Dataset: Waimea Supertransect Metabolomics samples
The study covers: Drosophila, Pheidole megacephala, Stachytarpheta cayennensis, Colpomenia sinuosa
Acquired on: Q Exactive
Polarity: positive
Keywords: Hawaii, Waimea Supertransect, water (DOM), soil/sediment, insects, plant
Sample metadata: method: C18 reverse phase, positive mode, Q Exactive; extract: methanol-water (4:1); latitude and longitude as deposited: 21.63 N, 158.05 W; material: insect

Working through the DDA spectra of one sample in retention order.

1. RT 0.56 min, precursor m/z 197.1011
> (112.051,39)
> (137.069,513) <C5H10N2NaO+>
> (138.053,590) <C5H9NNaO2+>
> (153.077,36)
> (162.064,156)
> (163.049,33)
> (179.090,1000) <C6H12N4NaO+>
> (180.075,360) <C6H11N3NaO2+>
> (183.030,41)
> (197.101,146) <C6H14N4NaO2+ precursor>
Interpretation: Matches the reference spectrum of Arginine. Formula C6H14N4O2, ion [M+Na]+, structure N=C(N)NCCCC(N)C(=O)O. Stereochemistry is not determined.

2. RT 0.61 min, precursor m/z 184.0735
> (86.097,604) <C5H12N+>
> (98.985,38) <H4O4P+>
> (104.107,406) <C5H14NO+ choline>
> (113.964,30)
> (114.965,21)
> (125.000,438) <C2H6O4P+>
> (184.075,1000) <C5H15NO4P+ precursor>
Interpretation: C5H15NO4P, seen as [M]+; assigned to Phosphocholine, C[N+](C)(C)CCOP(=O)([O-])O. (p = 0.93).
Possible structures for C5H14NO4P [M]+ (probability): Phosphocholine, C[N+](C)(C)CCOP(=O)([O-])O, p=93%; other, p=7%

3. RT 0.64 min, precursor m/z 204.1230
> (85.029,1000) <C4H5O2+>
> (138.055,33)
> (144.102,31)
> (145.050,119) <C6H9O4+>
> (204.123,394) <C9H18NO4+ precursor>
Interpretation: Ion formula C9H18NO4+; adduct and structure open. (p = 1.00)

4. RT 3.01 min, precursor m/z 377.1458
> (81.034,49) <C5H5O+>
> (99.044,66) <C5H7O2+>
> (172.087,110) <C10H10N3+>
> (200.082,32) <C11H10N3O+>
> (216.077,57) <C11H10N3O2+>
> (243.088,1000)
> (308.197,39)
> (359.135,63)
> (377.146,945) <C17H21N4O6+ precursor>
Interpretation: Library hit: Riboflavin; C17H20N4O6; [M+H]+; C(O)(C(O)CO)C(O)Cn1c2nc(=O)nc(O)c-2nc2cc(C)c(C)cc21. Regioisomers cannot be ruled out by MS2.

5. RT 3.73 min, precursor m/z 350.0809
> (205.043,1000) <C10H9N2OS+>
> (206.027,97) <C10H8NO2S+>
> (247.054,708) <C12H11N2O2S+>
> (275.049,282) <C13H11N2O3S+>
> (350.080,84) <C15H16N3O5S+ precursor>
Interpretation: C15H16N3O5S+; most likely C15H15N3O5S as [M+H]+. No structure assigned. (p = 0.94)

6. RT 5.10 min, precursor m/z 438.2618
> (81.071,56) <C6H9+>
> (83.086,55) <C6H11+>
> (97.102,95) <C7H13+>
> (117.054,74) <C5H9O3+>
> (121.102,79) <C9H13+>
> (129.055,428) <C6H9O3+>
> (135.117,78) <C10H15+>
> (155.011,62) <C3H8O5P+>
> (205.196,79) <C15H25+>
> (223.206,105) <C15H27O+>
> (266.249,101) <C17H32NO+>
> (297.242,1000)
> (297.275,65)
> (308.120,68)
Interpretation: [M+H]+ of LPE 15:1, C20H40NO7P (rule-based lipid annotation).

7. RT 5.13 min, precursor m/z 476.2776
> (77.030,34)
> (79.055,51) <C6H7+>
> (81.071,226) <C6H9+>
> (93.071,127) <C7H9+>
> (95.080,35)
> (95.086,124) <C7H11+>
> (105.070,44) <C8H9+>
> (107.086,60) <C8H11+>
> (109.102,96) <C8H13+>
> (133.102,33)
> (308.137,68)
> (335.258,1000)
> (458.502,36)
Interpretation: lysophosphatidylethanolamine; LPE 18:3; C23H42NO7P; [M+H]+. Double-bond position and branching are not determined.

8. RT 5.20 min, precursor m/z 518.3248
> (86.097,211) <C5H12N+>
> (104.107,822) <C5H14NO+>
> (125.000,88) <C2H6O4P+>
> (184.073,1000) <C5H15NO4P+>
> (500.315,76) <C26H47NO6P+>
> (518.325,187) <C26H49NO7P+ precursor>
Interpretation: Lipid: LPC 18:3 (C26H48NO7P, [M+H]+).

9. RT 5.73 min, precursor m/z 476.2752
> (120.966,99)
> (176.993,41) <C3H7NaO5P+>
> (195.004,69) <C3H9NaO6P+>
> (313.274,304)
> (353.266,44)
> (415.222,256) <C19H37NaO6P+>
> (433.233,1000) <C19H39NaO7P+>
> (476.275,189) <C21H44NNaO7P+ precursor>
Interpretation: Lipid LPE 16:0 (C21H44NO7P, [M+Na]+), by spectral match.

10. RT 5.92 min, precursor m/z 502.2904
> (120.966,120)
> (145.998,36) <C2H6NNaO3P+>
> (176.992,39) <C3H7NaO5P+>
> (195.003,101) <C3H9NaO6P+>
> (339.289,286) <C19H40NaO3+>
> (379.281,39)
> (441.238,255)
> (459.248,1000)
> (502.290,201) <C23H46NNaO7P+ precursor>
Interpretation: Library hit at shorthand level: LPE 18:1 | C23H46NO7P | [M+Na]+.
